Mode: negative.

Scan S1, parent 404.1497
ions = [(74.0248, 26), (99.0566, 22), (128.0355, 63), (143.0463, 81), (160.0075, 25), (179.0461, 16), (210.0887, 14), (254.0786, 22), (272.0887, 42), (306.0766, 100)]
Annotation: C16H26N3O7S-; most likely C16H27N3O7S as [M-H]-. No structure assigned. Likely class: Carboxylic acids and derivatives. Confidence 0.98. CE 27.5.
Possible structures for C16H27N3O7S [M-H]- (probability): CCCC(CC=O)SCC(NC(=O)CCC(N)C(=O)O)C(=O)NCC(=O)O: 20%; none of these: 80%

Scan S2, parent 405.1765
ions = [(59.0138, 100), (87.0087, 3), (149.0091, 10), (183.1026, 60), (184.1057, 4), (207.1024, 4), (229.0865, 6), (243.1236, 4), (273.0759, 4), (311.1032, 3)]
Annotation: The ion is C18H29O10-. Confidence 0.99. CE 27.5.

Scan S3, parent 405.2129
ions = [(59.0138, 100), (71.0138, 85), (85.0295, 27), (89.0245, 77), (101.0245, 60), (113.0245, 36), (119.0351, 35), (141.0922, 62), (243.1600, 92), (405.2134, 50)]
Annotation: The ion is C19H33O9-. Confidence 1.00. CE 27.5.

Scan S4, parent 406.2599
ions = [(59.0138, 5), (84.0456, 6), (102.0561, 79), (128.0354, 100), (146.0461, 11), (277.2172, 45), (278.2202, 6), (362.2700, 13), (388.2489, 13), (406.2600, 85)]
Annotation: The ion is C23H36NO5-. Confidence 1.00. CE 27.5.

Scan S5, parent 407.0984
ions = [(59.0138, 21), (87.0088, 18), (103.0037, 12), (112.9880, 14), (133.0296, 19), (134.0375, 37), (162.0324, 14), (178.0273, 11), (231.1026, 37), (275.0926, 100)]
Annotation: C19H19O10-; most likely C19H20O10 as [M-H]-. No structure assigned. Confidence 0.97. CE 27.5.

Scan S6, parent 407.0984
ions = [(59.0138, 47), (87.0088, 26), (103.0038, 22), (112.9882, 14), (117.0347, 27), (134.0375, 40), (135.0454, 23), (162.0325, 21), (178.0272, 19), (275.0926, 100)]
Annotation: C19H19O10-; most likely C19H20O10 as [M-H]-. No structure assigned. Confidence 0.97. CE 27.5.

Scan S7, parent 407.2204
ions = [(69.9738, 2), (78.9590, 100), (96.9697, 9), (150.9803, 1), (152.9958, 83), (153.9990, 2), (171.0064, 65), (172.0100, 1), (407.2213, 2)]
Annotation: Lipid LPA 16:1 (C19H37O7P, [M-H]-); chains and positions are not fixed. Confidence 0.97. CE 27.5.

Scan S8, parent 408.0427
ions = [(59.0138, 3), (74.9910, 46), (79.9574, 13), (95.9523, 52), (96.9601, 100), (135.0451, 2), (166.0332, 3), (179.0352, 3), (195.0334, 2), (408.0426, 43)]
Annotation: [M-H]- of Benzyl glucosinolate (C14H19NO9S2); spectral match. O=S(=O)(O)ON=C(Cc1ccccc1)SC1OC(CO)C(O)C(O)C1O. CE 27.5.

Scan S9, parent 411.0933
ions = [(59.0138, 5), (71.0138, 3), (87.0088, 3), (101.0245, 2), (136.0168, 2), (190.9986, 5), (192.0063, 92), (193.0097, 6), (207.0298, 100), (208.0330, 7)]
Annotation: C18H19O11-; most likely C18H20O11 as [M-H]-. No structure assigned. Likely class: Coumarins and derivatives. Confidence 0.98. CE 27.5.

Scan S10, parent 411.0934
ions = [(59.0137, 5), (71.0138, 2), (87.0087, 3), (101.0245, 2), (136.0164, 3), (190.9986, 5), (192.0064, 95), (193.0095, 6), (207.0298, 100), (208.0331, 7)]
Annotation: C18H19O11-; most likely C18H20O11 as [M-H]-. No structure assigned. Likely class: Coumarins and derivatives. Confidence 0.98. CE 27.5.

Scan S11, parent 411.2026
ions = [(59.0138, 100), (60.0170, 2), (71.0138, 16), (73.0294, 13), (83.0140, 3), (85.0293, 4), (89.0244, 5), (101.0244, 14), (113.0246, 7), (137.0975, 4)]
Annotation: C21H31O8-; most likely C21H32O8 as [M-H]-. No structure assigned. Confidence 0.97. CE 27.5.
Possible structures for C21H32O8 [M-H]- (probability): CC(=O)OCC1OC(OC(C)C=CC2C(C)=CC(=O)CC2(C)C)C(O)C(O)C1O: 29%; CC(=O)OC1C(OC(C)C=CC2C(C)=CC(=O)CC2(C)C)OC(CO)C(O)C1O (in silico): 3%; none of these: 68%

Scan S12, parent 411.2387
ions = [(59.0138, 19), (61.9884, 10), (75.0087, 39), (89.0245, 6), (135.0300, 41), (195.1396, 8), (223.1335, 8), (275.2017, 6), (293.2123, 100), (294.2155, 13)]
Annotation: The ion is C22H35O7-. Confidence 0.95. CE 27.5.

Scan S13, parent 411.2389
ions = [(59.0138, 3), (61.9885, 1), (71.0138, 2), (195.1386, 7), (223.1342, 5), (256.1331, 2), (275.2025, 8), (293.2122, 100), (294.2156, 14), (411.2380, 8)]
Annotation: C22H35O7-; most likely C22H36O7 as [M-H]-. No structure assigned. Confidence 0.92. CE 27.5.

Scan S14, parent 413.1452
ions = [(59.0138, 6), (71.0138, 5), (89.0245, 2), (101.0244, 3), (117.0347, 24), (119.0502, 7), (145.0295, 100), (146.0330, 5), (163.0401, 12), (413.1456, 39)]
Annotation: C19H25O10-; most likely C19H26O10 as [M-H]-. No structure assigned. Confidence 0.98. CE 27.5.

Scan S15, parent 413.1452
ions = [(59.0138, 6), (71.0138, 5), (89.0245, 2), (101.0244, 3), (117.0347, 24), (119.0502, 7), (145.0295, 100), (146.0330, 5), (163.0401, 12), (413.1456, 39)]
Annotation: C19H25O10-; most likely C19H26O10 as [M-H]-. No structure assigned. Confidence 0.98. CE 27.5.

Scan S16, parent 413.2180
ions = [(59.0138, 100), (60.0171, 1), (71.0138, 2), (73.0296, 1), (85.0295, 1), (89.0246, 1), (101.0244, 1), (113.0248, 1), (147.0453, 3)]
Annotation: The ion is C21H33O8-. Confidence 1.00. CE 27.5.

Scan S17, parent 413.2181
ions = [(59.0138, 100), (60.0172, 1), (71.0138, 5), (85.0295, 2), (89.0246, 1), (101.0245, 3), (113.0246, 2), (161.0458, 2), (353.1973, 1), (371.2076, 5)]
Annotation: The ion is C21H33O8-. Confidence 1.00. CE 27.5.

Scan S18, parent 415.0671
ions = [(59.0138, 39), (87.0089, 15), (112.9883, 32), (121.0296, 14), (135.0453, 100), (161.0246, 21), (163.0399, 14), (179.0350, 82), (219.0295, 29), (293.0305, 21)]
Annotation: C20H15O10-; most likely C20H16O10 as [M-H]-. No structure assigned. Confidence 0.95. CE 27.5.
Possible structures for C20H16O10 [M-H]- (probability): O=C(C=Cc1ccc(O)c(O)c1)OC(C(=O)O)C(OC(=O)c1ccccc1)C(=O)O (in silico): 20%; none of these: 80%

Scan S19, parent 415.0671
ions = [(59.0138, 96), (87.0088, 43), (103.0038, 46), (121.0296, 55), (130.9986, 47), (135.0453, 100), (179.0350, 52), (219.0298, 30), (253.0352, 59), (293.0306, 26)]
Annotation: C20H15O10-; most likely C20H16O10 as [M-H]-. No structure assigned. Confidence 0.97. CE 27.5.
Possible structures for C20H16O10 [M-H]- (probability): O=C(C=Cc1ccc(O)c(O)c1)OC(C(=O)O)C(OC(=O)c1ccccc1)C(=O)O (in silico): 20%; none of these: 80%

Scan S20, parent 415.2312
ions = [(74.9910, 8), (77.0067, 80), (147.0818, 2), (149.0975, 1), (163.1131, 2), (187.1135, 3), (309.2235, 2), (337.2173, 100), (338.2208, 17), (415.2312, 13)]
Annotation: The ion is C25H35O3S-. Confidence 0.92. CE 27.5.

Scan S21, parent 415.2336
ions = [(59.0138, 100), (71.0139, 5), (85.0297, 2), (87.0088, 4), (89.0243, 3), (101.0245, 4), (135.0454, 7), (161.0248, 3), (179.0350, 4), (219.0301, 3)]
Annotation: C21H35O8-; most likely C21H36O8 as [M-H]-. No structure assigned. Confidence 0.94. CE 27.5.

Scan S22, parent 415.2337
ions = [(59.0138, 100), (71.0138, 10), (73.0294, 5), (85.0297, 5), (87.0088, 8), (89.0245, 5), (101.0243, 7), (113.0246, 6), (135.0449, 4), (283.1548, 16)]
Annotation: C21H35O8-; most likely C21H36O8 as [M-H]-. No structure assigned. Confidence 0.92. CE 27.5.

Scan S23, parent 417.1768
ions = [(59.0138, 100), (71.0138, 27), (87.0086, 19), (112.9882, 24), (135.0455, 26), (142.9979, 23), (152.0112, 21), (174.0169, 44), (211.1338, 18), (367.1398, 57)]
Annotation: The ion is C19H29O10-. Confidence 1.00. CE 27.5.

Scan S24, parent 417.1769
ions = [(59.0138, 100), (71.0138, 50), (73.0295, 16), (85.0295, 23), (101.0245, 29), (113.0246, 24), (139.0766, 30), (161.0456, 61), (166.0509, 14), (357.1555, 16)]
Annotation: The ion is C19H29O10-. Confidence 1.00. CE 27.5.

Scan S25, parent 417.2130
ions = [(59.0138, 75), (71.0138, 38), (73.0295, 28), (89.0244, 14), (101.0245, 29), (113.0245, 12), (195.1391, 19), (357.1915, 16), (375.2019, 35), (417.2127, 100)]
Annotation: The ion is C20H33O9-. Confidence 1.00. CE 27.5.

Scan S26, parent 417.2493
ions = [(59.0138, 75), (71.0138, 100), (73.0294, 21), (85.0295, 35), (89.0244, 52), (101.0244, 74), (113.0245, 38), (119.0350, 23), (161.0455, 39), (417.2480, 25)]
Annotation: The ion is C21H37O8-. Likely class: Prenol lipids. Confidence 1.00. CE 27.5.

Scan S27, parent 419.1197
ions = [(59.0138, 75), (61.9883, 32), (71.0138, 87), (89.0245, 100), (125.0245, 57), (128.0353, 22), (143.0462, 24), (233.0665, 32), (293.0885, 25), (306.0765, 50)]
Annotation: [M-H]- of C17H24O12; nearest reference Cc1occc(=O)c1OC1OC(COC2OCC(O)(CO)C2O)C(O)C(O)C1O, or a close isomer. CE 27.5.

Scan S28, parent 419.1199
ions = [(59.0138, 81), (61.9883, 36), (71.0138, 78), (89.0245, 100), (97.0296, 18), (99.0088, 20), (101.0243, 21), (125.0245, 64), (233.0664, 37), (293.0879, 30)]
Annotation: [M-H]- of C17H24O12; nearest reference c1(=O)ccoc(C)c1OC1OC(COC2OCC(O)(CO)C2O)C(O)C(O)C1O, or a close isomer. CE 27.5.

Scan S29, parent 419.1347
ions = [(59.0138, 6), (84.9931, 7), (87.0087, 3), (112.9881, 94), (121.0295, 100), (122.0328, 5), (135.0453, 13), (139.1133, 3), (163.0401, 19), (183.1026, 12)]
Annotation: C21H23O9-; most likely C21H24O9 as [M-H]-. No structure assigned. Confidence 0.79. CE 27.5.

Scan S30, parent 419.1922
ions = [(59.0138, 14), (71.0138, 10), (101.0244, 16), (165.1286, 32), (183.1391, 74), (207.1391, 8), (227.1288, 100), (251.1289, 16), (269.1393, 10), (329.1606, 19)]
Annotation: C19H31O10-; most likely C19H32O10 as [M-H]-. No structure assigned. Confidence 0.72. CE 27.5.

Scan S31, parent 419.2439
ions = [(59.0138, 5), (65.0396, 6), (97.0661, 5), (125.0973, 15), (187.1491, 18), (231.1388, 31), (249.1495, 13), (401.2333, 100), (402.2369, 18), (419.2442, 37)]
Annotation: C24H35O6-; most likely C24H36O6 as [M-H]-. No structure assigned. Confidence 0.97. CE 27.5.
Possible structures for C24H36O6 [M-H]- (probability): O=C(O)CCCC=C1CC2CC(O)C(C=CC(O)C3COC4CCCCC4O3)C2C1: 7%; COCc1cccc(CC(O)CCC2C(O)CC(=O)C2CCCCCCC(=O)O)c1: 4%; CCc1cc(CC(O)CCC2C(O)CC(=O)C2CCCCCCC(=O)O)ccc1O: 4%; none of these: 85%

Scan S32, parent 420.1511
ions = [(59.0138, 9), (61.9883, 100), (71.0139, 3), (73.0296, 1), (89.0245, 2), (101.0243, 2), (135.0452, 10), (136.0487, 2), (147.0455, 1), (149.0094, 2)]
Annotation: Formula only (level 4): ion C17H26NO11-; adduct uncertain. CE 27.5.

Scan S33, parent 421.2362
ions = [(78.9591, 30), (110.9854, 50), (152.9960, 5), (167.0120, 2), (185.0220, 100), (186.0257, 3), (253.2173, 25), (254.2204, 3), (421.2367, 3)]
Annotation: C20H38O7P-; most likely C20H39O7P as [M-H]-. No structure assigned. Confidence 0.93. CE 27.5.
Possible structures for C20H39O7P [M-H]- (probability): CCCCCCC=CCCCCCCCC(=O)OCC(O)COP(=O)(O)OC (in silico): 17%; none of these: 83%

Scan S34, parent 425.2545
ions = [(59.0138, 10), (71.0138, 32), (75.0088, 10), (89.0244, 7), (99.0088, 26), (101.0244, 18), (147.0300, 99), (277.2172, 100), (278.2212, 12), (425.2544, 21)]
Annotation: The ion is C23H37O7-. Confidence 0.99. CE 27.5.

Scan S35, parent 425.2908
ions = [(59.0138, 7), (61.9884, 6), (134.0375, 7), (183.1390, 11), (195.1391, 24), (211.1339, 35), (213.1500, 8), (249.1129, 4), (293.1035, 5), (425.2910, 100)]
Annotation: The ion is C24H41O6-. Likely class: Fatty Acyls. Confidence 0.99. CE 27.5.

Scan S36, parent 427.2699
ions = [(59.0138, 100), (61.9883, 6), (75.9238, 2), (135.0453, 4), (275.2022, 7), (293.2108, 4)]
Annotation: The ion is C23H39O7-. Confidence 1.00. CE 27.5.

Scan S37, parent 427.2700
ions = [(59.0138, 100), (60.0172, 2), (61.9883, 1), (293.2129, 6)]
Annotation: The ion is C23H39O7-. Confidence 0.98. CE 27.5.

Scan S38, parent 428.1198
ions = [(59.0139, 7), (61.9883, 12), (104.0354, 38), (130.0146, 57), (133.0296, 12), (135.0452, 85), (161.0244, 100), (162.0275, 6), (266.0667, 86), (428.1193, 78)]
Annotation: The ion is C18H22NO11-. Confidence 1.00. CE 27.5.

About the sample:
Source given for the study: Pterocarpus macrocarpus
Instrument: Q Exactive
Study: Reference metabolome of Pterocarpus macrocarpus, several tissues, redundant spectra removed
